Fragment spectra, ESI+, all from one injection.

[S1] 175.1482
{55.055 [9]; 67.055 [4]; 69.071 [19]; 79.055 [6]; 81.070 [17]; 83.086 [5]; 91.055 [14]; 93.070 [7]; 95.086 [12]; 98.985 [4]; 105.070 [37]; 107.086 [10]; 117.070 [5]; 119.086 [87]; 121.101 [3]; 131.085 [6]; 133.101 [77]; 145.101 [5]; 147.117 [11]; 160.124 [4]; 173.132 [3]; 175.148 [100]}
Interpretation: The ion is C13H19+. CE 27.5.
Annotated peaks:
  175.148 precursor
  147.117 C11H15+ (loss of C2H4)
  145.101 C11H13+ (loss of C2H6)
  133.101 C10H13+ (loss of C3H6)
  131.085 C10H11+ (loss of C3H8)
  119.086 C9H11+ (loss of C4H8)
  117.070 C9H9+ (loss of C4H10)
  107.086 C8H11+ (loss of C5H8)
  105.070 C8H9+ (loss of C5H10)
  95.086 C7H11+ (loss of C6H8)
  93.070 C7H9+ (loss of C6H10)
  91.055 C7H7+ (loss of C6H12)
  83.086 C6H11+ (loss of C7H8)
  81.070 C6H9+ (loss of C7H10)
  79.055 C6H7+ (loss of C7H12)
  69.071 C5H9+
  67.055 C5H7+
  55.055 C4H7+
Candidates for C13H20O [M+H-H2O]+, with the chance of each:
  2,5,5-trimethyl-1,3,6,7-tetrahydronaphthalen-2-ol, CC1(O)CC=C2C(=CCCC2(C)C)C1: 0.12
  CC1=CC2=CC(O)CC(C)(C)C2CC1 (in silico): 0.03
  something else: 0.85

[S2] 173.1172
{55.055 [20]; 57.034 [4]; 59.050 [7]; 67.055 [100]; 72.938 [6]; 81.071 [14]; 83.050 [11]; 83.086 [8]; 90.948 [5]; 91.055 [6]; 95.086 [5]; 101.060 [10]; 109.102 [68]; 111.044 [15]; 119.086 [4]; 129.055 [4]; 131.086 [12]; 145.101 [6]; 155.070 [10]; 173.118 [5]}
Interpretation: Likely formula C9H16O3 ([M+H]+, ion C9H17O3+). CE 27.5.
Annotated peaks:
  173.118 precursor
  119.086 C9H11+ (loss of 3 H2O)
  111.044 C6H7O2+ (loss of C3H10O)
  109.102 C8H13+ (loss of CH2O2 + H2O)
  101.060 C5H9O2+ (loss of C4H8O)
  95.086 C7H11+ (loss of C2H6O3)
  91.055 C7H7+ (loss of C2H10O3)
  83.086 C6H11+ (loss of C3H6O3)
  83.050 C5H7O+ (loss of C4H10O2)
  81.071 C6H9+ (loss of C3H8O3)
  67.055 C5H7+
  59.050 C3H7O+
  57.034 C3H5O+
  55.055 C4H7+
Candidates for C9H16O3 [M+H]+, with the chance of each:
  FA 9:1+1O, O=CCCCCCCCC(=O)O: 0.14
  something else: 0.86

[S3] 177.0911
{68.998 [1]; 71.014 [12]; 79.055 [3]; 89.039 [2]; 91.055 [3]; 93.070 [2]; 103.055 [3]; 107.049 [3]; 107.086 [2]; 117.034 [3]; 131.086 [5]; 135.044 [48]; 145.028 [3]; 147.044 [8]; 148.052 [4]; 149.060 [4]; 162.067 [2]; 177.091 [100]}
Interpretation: The ion is C11H13O2+. CE 27.5.
Annotated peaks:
  177.091 precursor
  149.060 C9H9O2+ (loss of C2H4)
  147.044 C9H7O2+ (loss of C2H6)
  135.044 C8H7O2+ (loss of C3H6)
  131.086 C10H11+ (loss of CH2O2)
  117.034 C8H5O+ (loss of C3H8O)
  107.049 C7H7O+ (loss of C4H6O)
  103.055 C8H7+ (loss of C3H6O2)
  91.055 C7H7+ (loss of C4H6O2)
  79.055 C6H7+ (loss of C5H6O2)
  71.014 C3H3O2+

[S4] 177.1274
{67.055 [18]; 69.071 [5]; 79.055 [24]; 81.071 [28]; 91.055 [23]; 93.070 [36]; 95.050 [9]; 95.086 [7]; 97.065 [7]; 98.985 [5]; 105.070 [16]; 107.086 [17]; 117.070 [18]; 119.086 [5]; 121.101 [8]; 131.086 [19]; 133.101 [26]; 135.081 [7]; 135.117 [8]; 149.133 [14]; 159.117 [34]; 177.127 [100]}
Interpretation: The ion is C12H17O+. CE 27.5.
Annotated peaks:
  177.127 precursor
  159.117 C12H15+ (loss of H2O)
  149.133 C11H17+ (loss of CO)
  135.117 C10H15+ (loss of C2H2O)
  135.081 C9H11O+ (loss of C3H6)
  133.101 C10H13+ (loss of C2H4O)
  131.086 C10H11+ (loss of C2H6O)
  121.101 C9H13+ (loss of C3H4O)
  119.086 C9H11+ (loss of C3H6O)
  117.070 C9H9+ (loss of C3H8O)
  107.086 C8H11+ (loss of C4H6O)
  105.070 C8H9+ (loss of C4H8O)
  97.065 C6H9O+ (loss of C6H8)
  95.086 C7H11+ (loss of C5H6O)
  95.050 C6H7O+ (loss of C6H10)
  93.070 C7H9+ (loss of C5H8O)
  91.055 C7H7+ (loss of C5H10O)
  81.071 C6H9+ (loss of C6H8O)
  79.055 C6H7+ (loss of C6H10O)
  69.071 C5H9+
  67.055 C5H7+

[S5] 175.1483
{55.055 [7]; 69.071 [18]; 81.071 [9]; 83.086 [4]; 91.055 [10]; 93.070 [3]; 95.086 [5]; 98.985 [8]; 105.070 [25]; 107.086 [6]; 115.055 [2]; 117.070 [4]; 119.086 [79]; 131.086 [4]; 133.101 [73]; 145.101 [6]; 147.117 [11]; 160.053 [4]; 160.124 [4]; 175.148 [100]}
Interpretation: The ion is C13H19+. CE 27.5.
Annotated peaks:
  175.148 precursor
  147.117 C11H15+ (loss of C2H4)
  145.101 C11H13+ (loss of C2H6)
  133.101 C10H13+ (loss of C3H6)
  131.086 C10H11+ (loss of C3H8)
  119.086 C9H11+ (loss of C4H8)
  117.070 C9H9+ (loss of C4H10)
  107.086 C8H11+ (loss of C5H8)
  105.070 C8H9+ (loss of C5H10)
  95.086 C7H11+ (loss of C6H8)
  91.055 C7H7+ (loss of C6H12)
  83.086 C6H11+ (loss of C7H8)
  81.071 C6H9+ (loss of C7H10)
  69.071 C5H9+
  55.055 C4H7+
Candidates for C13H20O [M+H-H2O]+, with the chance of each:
  2,5,5-trimethyl-1,3,6,7-tetrahydronaphthalen-2-ol, CC1(O)CC=C2C(=CCCC2(C)C)C1: 0.12
  CC1=CC2=CC(O)CC(C)(C)C2CC1 (in silico): 0.03
  something else: 0.85

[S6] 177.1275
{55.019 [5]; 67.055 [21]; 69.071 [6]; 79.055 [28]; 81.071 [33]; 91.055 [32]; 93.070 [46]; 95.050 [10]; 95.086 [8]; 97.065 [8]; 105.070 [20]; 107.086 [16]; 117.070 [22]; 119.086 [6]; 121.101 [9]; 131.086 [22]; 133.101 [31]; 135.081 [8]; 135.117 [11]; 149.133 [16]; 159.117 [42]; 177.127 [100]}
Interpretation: The ion is C12H17O+. CE 27.5.
Annotated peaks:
  177.127 precursor
  159.117 C12H15+ (loss of H2O)
  149.133 C11H17+ (loss of CO)
  135.117 C10H15+ (loss of C2H2O)
  135.081 C9H11O+ (loss of C3H6)
  133.101 C10H13+ (loss of C2H4O)
  131.086 C10H11+ (loss of C2H6O)
  121.101 C9H13+ (loss of C3H4O)
  119.086 C9H11+ (loss of C3H6O)
  117.070 C9H9+ (loss of C3H8O)
  107.086 C8H11+ (loss of C4H6O)
  105.070 C8H9+ (loss of C4H8O)
  97.065 C6H9O+ (loss of C6H8)
  95.086 C7H11+ (loss of C5H6O)
  95.050 C6H7O+ (loss of C6H10)
  93.070 C7H9+ (loss of C5H8O)
  91.055 C7H7+ (loss of C5H10O)
  81.071 C6H9+ (loss of C6H8O)
  79.055 C6H7+ (loss of C6H10O)
  69.071 C5H9+
  67.055 C5H7+
  55.019 C3H3O+

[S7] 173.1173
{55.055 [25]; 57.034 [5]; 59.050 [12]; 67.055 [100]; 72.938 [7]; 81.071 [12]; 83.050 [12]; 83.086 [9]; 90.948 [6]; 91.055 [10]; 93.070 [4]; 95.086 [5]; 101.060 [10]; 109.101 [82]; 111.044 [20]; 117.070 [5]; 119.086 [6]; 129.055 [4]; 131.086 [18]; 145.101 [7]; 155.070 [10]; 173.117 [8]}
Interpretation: Likely formula C9H16O3 ([M+H]+, ion C9H17O3+). CE 27.5.
Annotated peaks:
  173.117 precursor
  129.055 C6H9O3+ (loss of C3H8)
  119.086 C9H11+ (loss of 3 H2O)
  111.044 C6H7O2+ (loss of C3H10O)
  109.101 C8H13+ (loss of CH2O2 + H2O)
  101.060 C5H9O2+ (loss of C4H8O)
  95.086 C7H11+ (loss of C2H6O3)
  93.070 C7H9+ (loss of C2H8O3)
  91.055 C7H7+ (loss of C2H10O3)
  83.086 C6H11+ (loss of C3H6O3)
  83.050 C5H7O+ (loss of C4H10O2)
  81.071 C6H9+ (loss of C3H8O3)
  67.055 C5H7+
  59.050 C3H7O+
  57.034 C3H5O+
  55.055 C4H7+
Candidates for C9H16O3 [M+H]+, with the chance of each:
  FA 9:1+1O, O=CCCCCCCCC(=O)O: 0.14
  something else: 0.86

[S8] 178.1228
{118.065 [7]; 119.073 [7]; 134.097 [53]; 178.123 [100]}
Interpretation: Likely formula C11H15NO ([M+H]+, ion C11H16NO+). CE 27.5.
Annotated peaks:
  178.123 precursor
  134.097 C9H12N+ (loss of C2H4O)
  119.073 C8H9N+•
  118.065 C8H8N+ (loss of C3H8O)

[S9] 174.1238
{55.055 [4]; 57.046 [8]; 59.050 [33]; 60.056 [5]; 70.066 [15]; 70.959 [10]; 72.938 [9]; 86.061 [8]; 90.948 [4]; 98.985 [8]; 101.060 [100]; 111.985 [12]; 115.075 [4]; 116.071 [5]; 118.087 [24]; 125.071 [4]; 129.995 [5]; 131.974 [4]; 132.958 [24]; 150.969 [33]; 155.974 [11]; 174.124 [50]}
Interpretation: Likely formula C7H15N3O2 ([M+H]+, ion C7H16N3O2+). Likely class: Carboxylic acids and derivatives. CE 27.5.
Annotated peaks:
  174.124 precursor
  118.087 C5H12NO2+ (loss of C2H4N2)
  116.071 C5H10NO2+ (loss of C2H6N2)
  101.060 C5H9O2+ (loss of C2H7N3)
  86.061 C4H8NO+ (loss of C3H8N2O)
  70.066 C4H8N+
  59.050 C3H7O+
  57.046 C2H5N2+

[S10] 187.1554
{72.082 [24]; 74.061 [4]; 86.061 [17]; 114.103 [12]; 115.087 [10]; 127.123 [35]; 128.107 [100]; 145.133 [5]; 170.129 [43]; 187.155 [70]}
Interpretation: Likely formula C8H18N4O ([M+H]+, ion C8H19N4O+). CE 27.5.
Annotated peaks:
  187.155 precursor
  170.129 C8H16N3O+ (loss of NH3)
  145.133 C7H17N2O+ (loss of CH2N2)
  128.107 C7H14NO+ (loss of CH5N3)
  127.123 C7H15N2+ (loss of CH4N2O)
  115.087 C5H11N2O+ (loss of C3H8N2)
  114.103 C5H12N3+ (loss of C3H7NO)
  86.061 C4H8NO+
  74.061 C3H8NO+
  72.082 C4H10N+
Candidates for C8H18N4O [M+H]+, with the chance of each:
  C3:0 Agmatine, CCC(=O)NCCCCNC(=N)N: 0.38
  CC(=O)CNCCCCNC(=N)N: 0.12
  CCC(=O)NC(=N)NCCCCN (in silico): 0.04
  something else: 0.46

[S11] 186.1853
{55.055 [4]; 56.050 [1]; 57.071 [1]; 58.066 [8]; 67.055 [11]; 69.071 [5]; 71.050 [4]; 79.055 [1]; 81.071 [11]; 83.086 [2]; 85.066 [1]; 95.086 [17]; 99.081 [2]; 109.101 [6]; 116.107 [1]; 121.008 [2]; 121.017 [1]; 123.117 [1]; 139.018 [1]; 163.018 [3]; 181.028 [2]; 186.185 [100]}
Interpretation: Likely formula C11H23NO ([M+H]+, ion C11H24NO+). CE 27.5.
Annotated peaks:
  186.185 precursor
  123.117 C9H15+ (loss of C2H9NO)
  116.107 C6H14NO+ (loss of C5H10)
  109.101 C8H13+ (loss of C3H11NO)
  99.081 C6H11O+ (loss of C5H13N)
  95.086 C7H11+ (loss of C4H13NO)
  85.066 C5H9O+
  83.086 C6H11+
  81.071 C6H9+
  79.055 C6H7+
  71.050 C4H7O+
  69.071 C5H9+
  67.055 C5H7+
  58.066 C3H8N+
  55.055 C4H7+

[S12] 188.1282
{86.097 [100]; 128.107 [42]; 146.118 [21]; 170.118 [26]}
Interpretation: Likely formula C9H17NO3 ([M+H]+, ion C9H18NO3+). CE 27.5.
Annotated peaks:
  170.118 C9H16NO2+ (loss of H2O)
  146.118 C7H16NO2+ (loss of C2H2O)
  128.107 C7H14NO+ (loss of C2H4O2)
  86.097 C5H12N+

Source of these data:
Species named by the depositors: Rostellularia procumbens
MS platform: Q Exactive
Dataset: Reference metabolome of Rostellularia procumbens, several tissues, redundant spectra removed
